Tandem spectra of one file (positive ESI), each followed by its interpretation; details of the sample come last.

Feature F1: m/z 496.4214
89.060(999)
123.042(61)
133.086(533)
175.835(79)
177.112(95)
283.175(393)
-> Likely formula C26H54O7 ([M+NH4]+, ion C26H58NO7+). Likely class: Organooxygen compounds. Elutes at 376 s.
Candidates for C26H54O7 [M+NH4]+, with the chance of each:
3,6,9,12,15,18-Hexaoxadotriacontan-1-ol, CCCCCCCCCCCCCCOCCOCCOCCOCCOCCOCCO 0.30
CCCCCCCCCCCCC(C)OCCOCCOCCOCCOCCOCCO (in silico) 0.07
something else 0.63
Peak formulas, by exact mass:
283.175 C12H27O7+

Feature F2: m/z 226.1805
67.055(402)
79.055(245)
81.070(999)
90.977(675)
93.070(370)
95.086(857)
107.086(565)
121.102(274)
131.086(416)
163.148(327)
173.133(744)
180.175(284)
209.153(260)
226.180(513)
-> Level 3: related to the [M+H-H2O]+ ion of Brassylic acid, O=C(O)CCCCCCCCCCCC(=O)O, with +HN -O (-0.9840 Da). 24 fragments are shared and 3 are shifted. Ion formula C13H24NO2+. The link is tentative. Elutes at 394 s.
Peak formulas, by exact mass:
79.055 C6H7+
81.070 C6H9+
93.070 C7H9+
95.086 C7H11+
107.086 C8H11+
121.102 C9H13+
131.086 C10H11+
163.148 C12H19+
173.133 C13H17+
180.175 C12H22N+
209.153 C13H21O2+
226.180 C13H24NO2+ (precursor)

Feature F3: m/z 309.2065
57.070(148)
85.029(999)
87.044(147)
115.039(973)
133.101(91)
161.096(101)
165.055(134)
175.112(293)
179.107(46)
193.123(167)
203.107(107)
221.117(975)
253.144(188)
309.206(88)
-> Likely formula C18H28O4 ([M+H]+, ion C18H29O4+). Elutes at 309 s.
Peak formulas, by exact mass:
57.070 C4H9+
85.029 C4H5O2+
87.044 C4H7O2+
115.039 C5H7O3+
133.101 C10H13+
161.096 C11H13O+
165.055 C9H9O3+
175.112 C12H15O+
179.107 C11H15O2+
193.123 C12H17O2+
221.117 C13H17O3+
253.144 C14H21O4+
309.206 C18H29O4+ (precursor)

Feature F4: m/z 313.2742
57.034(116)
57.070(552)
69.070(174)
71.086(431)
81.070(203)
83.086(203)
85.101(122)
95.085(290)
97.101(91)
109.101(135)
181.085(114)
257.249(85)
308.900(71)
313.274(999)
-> Composition C19H37O3+; not identified further. Likely class: Glycerolipids. Elutes at 371 s.
Peak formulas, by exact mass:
57.034 C3H5O+
57.070 C4H9+
69.070 C5H9+
71.086 C5H11+
81.070 C6H9+
83.086 C6H11+
85.101 C6H13+
95.085 C7H11+
97.101 C7H13+
109.101 C8H13+
313.274 C19H37O3+ (precursor)

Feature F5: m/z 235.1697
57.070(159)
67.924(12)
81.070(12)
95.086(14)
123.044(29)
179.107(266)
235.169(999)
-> Composition C15H23O2+; not identified further. Elutes at 309 s.
Peak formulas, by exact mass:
57.070 C4H9+
81.070 C6H9+
95.086 C7H11+
123.044 C7H7O2+
179.107 C11H15O2+
235.169 C15H23O2+ (precursor)

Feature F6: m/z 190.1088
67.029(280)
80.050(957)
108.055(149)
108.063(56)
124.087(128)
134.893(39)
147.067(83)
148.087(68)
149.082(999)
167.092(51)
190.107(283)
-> Composition C9H12N5+; not identified further. Elutes at 601 s.
Peak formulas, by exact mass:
67.029 C3H3N2+
80.050 C5H6N+
108.055 C5H6N3+
124.087 C6H10N3+
147.067 C7H7N4+
148.087 C8H10N3+
149.082 C7H9N4+
190.107 C9H12N5+ (precursor)

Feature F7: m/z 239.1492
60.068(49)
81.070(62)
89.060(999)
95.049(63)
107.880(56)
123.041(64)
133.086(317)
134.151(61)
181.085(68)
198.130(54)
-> Composition C10H23O6+; not identified further. Likely class: Organooxygen compounds. May be an in-source fragment. Elutes at 341 s.
Peak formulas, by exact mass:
81.070 C6H9+
89.060 C4H9O2+
95.049 C6H7O+
133.086 C6H13O3+

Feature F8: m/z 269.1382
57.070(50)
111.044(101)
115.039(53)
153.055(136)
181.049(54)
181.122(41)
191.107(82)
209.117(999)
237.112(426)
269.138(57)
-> Composition C14H21O5+; not identified further. Elutes at 296 s.
Peak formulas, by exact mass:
57.070 C4H9+
111.044 C6H7O2+
115.039 C5H7O3+
153.055 C8H9O3+
181.049 C9H9O4+
181.122 C11H17O2+
191.107 C12H15O2+
209.117 C12H17O3+
237.112 C13H17O4+
269.138 C14H21O5+ (precursor)

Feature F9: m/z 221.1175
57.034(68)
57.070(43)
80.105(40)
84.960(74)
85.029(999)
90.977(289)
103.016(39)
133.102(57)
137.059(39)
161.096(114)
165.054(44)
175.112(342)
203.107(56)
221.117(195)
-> Composition C13H17O3+; not identified further. Elutes at 310 s.
Peak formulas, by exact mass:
57.034 C3H5O+
57.070 C4H9+
85.029 C4H5O2+
133.102 C10H13+
161.096 C11H13O+
165.054 C9H9O3+
175.112 C12H15O+
203.107 C13H15O2+
221.117 C13H17O3+ (precursor)

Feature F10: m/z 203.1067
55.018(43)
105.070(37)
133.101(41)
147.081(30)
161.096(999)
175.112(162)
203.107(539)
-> Composition C13H15O2+; not identified further. Elutes at 313 s.
Peak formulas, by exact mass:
55.018 C3H3O+
133.101 C10H13+
161.096 C11H13O+
175.112 C12H15O+
203.107 C13H15O2+ (precursor)

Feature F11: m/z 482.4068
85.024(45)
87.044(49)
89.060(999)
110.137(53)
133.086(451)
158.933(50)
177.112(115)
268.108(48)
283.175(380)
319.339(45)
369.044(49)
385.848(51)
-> Likely formula C25H52O7 ([M+NH4]+, ion C25H56NO7+). Likely class: Organooxygen compounds. Elutes at 357 s.
Candidates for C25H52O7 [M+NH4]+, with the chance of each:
CCCCCCCCCCCCCOCCOCCOCCOCCOCCOCCO 0.28
CCCCCCCCCCCC(C)OCCOCCOCCOCCOCCOCCO (in silico) 0.06
something else 0.66
Peak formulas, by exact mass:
87.044 C4H7O2+
283.175 C12H27O7+

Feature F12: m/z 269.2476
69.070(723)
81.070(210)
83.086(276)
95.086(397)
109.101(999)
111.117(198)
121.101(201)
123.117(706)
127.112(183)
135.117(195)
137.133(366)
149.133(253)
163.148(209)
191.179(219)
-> Likely formula C17H32O2 ([M+H]+, ion C17H33O2+). Elutes at 323 s.
Candidates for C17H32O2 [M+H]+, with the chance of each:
CC(O)CC1C(C)(O)CCC2C(C)(C)CCCC21C 0.16
something else 0.84
Peak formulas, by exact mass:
69.070 C5H9+
81.070 C6H9+
83.086 C6H11+
95.086 C7H11+
109.101 C8H13+
111.117 C8H15+
121.101 C9H13+
123.117 C9H15+
127.112 C8H15O+
135.117 C10H15+
137.133 C10H17+
191.179 C14H23+

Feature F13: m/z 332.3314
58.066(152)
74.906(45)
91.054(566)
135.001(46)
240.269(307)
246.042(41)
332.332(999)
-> Composition C23H42N+; not identified further. Likely class: Benzene and substituted derivatives. Elutes at 323 s.
Peak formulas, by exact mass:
58.066 C3H8N+
91.054 C7H7+
240.269 C16H34N+
332.332 C23H42N+ (precursor)

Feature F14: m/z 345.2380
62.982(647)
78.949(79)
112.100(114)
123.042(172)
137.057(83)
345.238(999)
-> Unassigned. Elutes at 380 s.

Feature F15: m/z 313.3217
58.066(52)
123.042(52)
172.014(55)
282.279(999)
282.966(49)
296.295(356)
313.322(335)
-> Likely formula C19H40N2O ([M+H]+, ion C19H41N2O+). Elutes at 299 s.
Peak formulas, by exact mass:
58.066 C3H8N+
282.279 C18H36NO+
296.295 C19H38NO+
313.322 C19H41N2O+ (precursor)

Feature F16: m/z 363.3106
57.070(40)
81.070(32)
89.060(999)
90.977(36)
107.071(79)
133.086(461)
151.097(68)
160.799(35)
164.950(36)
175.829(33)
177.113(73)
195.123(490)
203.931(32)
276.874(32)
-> Likely formula C20H42O5 ([M+H]+, ion C20H43O5+). Likely class: Organooxygen compounds. Elutes at 342 s.
Candidates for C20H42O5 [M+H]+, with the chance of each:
3,6,9,12-Tetraoxatetracosan-1-ol, CCCCCCCCCCCCOCCOCCOCCOCCO 0.30
2-[2-[2-(2-dodecan-2-yloxyethoxy)ethoxy]ethoxy]ethanol, CCCCCCCCCCC(C)OCCOCCOCCOCCO 0.08
something else 0.62
Peak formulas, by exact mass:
57.070 C4H9+
107.071 C4H11O3+
151.097 C6H15O4+
195.123 C8H19O5+

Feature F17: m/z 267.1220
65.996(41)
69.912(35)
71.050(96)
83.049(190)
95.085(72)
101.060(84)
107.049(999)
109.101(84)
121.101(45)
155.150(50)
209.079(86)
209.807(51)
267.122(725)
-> Composition C14H19O5+; not identified further. Elutes at 381 s.
Peak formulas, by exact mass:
71.050 C4H7O+
83.049 C5H7O+
95.085 C7H11+
101.060 C5H9O2+
107.049 C7H7O+
109.101 C8H13+
121.101 C9H13+
267.122 C14H19O5+ (precursor)

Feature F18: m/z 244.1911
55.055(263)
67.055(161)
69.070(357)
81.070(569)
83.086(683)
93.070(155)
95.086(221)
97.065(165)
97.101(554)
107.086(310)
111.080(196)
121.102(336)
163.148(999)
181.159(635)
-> Composition C13H26NO3+; not identified further. Likely class: Fatty Acyls. Elutes at 400 s.
Peak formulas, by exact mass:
55.055 C4H7+
67.055 C5H7+
69.070 C5H9+
81.070 C6H9+
83.086 C6H11+
93.070 C7H9+
95.086 C7H11+
97.065 C6H9O+
97.101 C7H13+
107.086 C8H11+
111.080 C7H11O+
121.102 C9H13+
163.148 C12H19+
181.159 C12H21O+

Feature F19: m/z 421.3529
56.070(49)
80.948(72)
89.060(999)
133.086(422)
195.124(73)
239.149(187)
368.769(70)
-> Likely formula C23H48O6 ([M+H]+, ion C23H49O6+). Likely class: Organooxygen compounds. Elutes at 359 s.
Candidates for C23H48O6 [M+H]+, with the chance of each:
2-[2-[2-[2-(2-tridecoxyethoxy)ethoxy]ethoxy]ethoxy]ethanol, CCCCCCCCCCCCCOCCOCCOCCOCCOCCO 0.16
CCCCCCCCCCCC(C)OCCOCCOCCOCCOCCO (in silico) 0.08
something else 0.76
Peak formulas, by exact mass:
195.124 C8H19O5+
239.149 C10H23O6+

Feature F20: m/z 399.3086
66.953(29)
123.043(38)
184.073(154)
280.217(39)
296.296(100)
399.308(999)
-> No confident match or formula. Elutes at 360 s.

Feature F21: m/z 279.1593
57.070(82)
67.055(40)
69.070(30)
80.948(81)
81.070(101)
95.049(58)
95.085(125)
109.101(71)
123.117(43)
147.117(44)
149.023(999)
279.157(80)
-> [M+H]+ of C16H22O4. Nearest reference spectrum Dibutyl phthalate, CCCCOC(=O)c1ccccc1C(=O)OCCCC; the fit is partial, so an isomer is as likely. The isomer O=C1CCC2(CC1)OOC1(O2)C2CC3CC(C2)CC1C3 fits about as well. Belongs to Benzene and substituted derivatives. Elutes at 328 s.
Peak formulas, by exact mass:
57.070 C4H9+
67.055 C5H7+
69.070 C5H9+
81.070 C6H9+
95.085 C7H11+
109.101 C8H13+
123.117 C9H15+
149.023 C8H5O3+
279.157 C16H23O4+ (precursor)

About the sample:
Species: Homo sapiens
Mass spectrometer: Q Exactive
Clinical group: osteoarthritis
Material: plasma
Project: 05122022 Osteoarthritis plasma
